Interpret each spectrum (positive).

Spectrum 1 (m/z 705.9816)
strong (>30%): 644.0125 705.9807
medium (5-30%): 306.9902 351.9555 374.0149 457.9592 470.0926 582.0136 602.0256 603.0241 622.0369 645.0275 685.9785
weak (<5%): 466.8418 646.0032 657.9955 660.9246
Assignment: Level 4: C19H22FNO20S2 | [M+K]+. It comes off at 2.2 min.
Peaks: 602.0256 = C17H22FKNO17S+ (loss of C2O3S); 644.0125 = C19H22FKO19S+•; 660.9246 = C17H15FKO20S2+ (loss of C2H7N); 685.9785 = C19H21KNO20S2+ (loss of HF); 705.9807 = precursor

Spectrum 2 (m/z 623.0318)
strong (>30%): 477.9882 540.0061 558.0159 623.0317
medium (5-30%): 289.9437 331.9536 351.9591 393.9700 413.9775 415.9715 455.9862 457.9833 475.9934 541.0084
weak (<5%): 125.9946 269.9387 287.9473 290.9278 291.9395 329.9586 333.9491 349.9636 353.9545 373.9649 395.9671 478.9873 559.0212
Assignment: No annotation. It comes off at 3.8 min.

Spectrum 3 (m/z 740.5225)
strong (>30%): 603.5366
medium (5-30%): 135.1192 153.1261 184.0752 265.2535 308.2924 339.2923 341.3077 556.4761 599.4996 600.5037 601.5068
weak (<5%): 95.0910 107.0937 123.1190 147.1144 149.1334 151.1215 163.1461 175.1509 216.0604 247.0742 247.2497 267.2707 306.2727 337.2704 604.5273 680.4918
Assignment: The ion is C41H75NO8P+. Likely class: Glycerophospholipids. Estimated probability 0.96. It comes off at 7.0 min.
Peaks: 149.1334 = C11H17+; 184.0752 = C5H15NO4P+; 265.2535 = C18H33O+; 339.2923 = C21H39O3+; 341.3077 = C21H41O3+; 556.4761 = C36H62NO3+ (loss of C5H13O5P); 600.5037 = C38H66NO4+ (loss of C3H9O4P); 603.5366 = C39H71O4+ (loss of C2H4NO4P)

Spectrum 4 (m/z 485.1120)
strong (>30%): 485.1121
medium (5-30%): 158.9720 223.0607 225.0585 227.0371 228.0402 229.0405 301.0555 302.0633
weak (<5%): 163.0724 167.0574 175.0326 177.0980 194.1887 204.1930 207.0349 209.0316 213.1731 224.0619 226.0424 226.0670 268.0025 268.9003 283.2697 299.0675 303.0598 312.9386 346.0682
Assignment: The ion is C23H21F3N2NaO3S+. This ion alone may not settle the call. Estimated probability 0.90. It comes off at 7.1 min.
Peaks: 209.0316 = C8H5F3N2Na+; 227.0371 = C8H10F3O2S+; 485.1121 = precursor

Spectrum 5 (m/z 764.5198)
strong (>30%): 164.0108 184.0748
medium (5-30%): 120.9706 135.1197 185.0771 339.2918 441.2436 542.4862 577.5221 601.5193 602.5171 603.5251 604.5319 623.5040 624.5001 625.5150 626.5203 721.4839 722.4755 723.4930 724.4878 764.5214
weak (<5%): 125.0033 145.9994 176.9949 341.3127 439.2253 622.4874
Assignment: The ion is C41H76NNaO8P+. Likely class: Glycerophospholipids. Estimated probability 0.98. It comes off at 8.0 min.
Peaks: 145.9994 = C2H6NNaO3P+; 339.2918 = C21H39O3+; 623.5040 = C39H68NaO4+ (loss of C2H8NO4P); 721.4839 = C39H71NaO8P+ (loss of C2H5N); 722.4755 = C38H70NNaO8P+ (loss of C3H6); 723.4930 = C39H73NaO8P+ (loss of C2H3N); 724.4878 = C38H72NNaO8P+ (loss of C3H4); 764.5214 = precursor

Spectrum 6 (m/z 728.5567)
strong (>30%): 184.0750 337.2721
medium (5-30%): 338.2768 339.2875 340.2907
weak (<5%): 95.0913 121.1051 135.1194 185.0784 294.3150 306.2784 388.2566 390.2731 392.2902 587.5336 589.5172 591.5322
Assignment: The ion is C41H79NO7P+. Estimated probability 1.00. It comes off at 8.8 min.
Peaks: 184.0750 = C5H15NO4P+

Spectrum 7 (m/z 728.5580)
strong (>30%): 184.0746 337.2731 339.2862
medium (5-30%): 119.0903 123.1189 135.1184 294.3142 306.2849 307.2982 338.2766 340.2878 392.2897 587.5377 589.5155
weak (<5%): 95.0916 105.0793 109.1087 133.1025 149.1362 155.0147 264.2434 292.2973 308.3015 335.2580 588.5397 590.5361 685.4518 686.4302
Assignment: The ion is C41H79NO7P+. Estimated probability 1.00. It comes off at 9.3 min.
Peaks: 135.1184 = C10H15+; 184.0746 = C5H15NO4P+; 335.2580 = C21H35O3+; 337.2731 = C21H37O3+

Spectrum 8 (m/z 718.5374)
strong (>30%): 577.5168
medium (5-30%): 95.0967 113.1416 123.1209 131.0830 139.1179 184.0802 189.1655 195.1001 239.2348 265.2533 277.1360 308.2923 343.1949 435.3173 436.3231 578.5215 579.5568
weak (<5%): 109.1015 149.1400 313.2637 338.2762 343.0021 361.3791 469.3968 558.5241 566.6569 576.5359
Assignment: phosphatidylethanolamine; PE 34:1; C39H76NO8P; [M+H]+. Sum composition; the individual chains are not resolved. It comes off at 9.8 min.
Peaks: 109.1015 = C8H13+; 189.1655 = C14H21+; 265.2533 = C18H33O+; 436.3231 = C22H47NO5P+; 576.5359 = C37H70NO3+ (loss of C2H7O5P)

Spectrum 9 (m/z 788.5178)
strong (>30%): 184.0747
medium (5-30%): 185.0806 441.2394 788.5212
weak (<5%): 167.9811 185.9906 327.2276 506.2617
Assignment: Formula only (level 4): ion C45H75NO8P+; adduct uncertain. It comes off at 9.9 min.
Peaks: 184.0747 = C5H15NO4P+; 788.5212 = precursor

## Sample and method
Mass spectrometer: impact
This injection: run type: blank
Project: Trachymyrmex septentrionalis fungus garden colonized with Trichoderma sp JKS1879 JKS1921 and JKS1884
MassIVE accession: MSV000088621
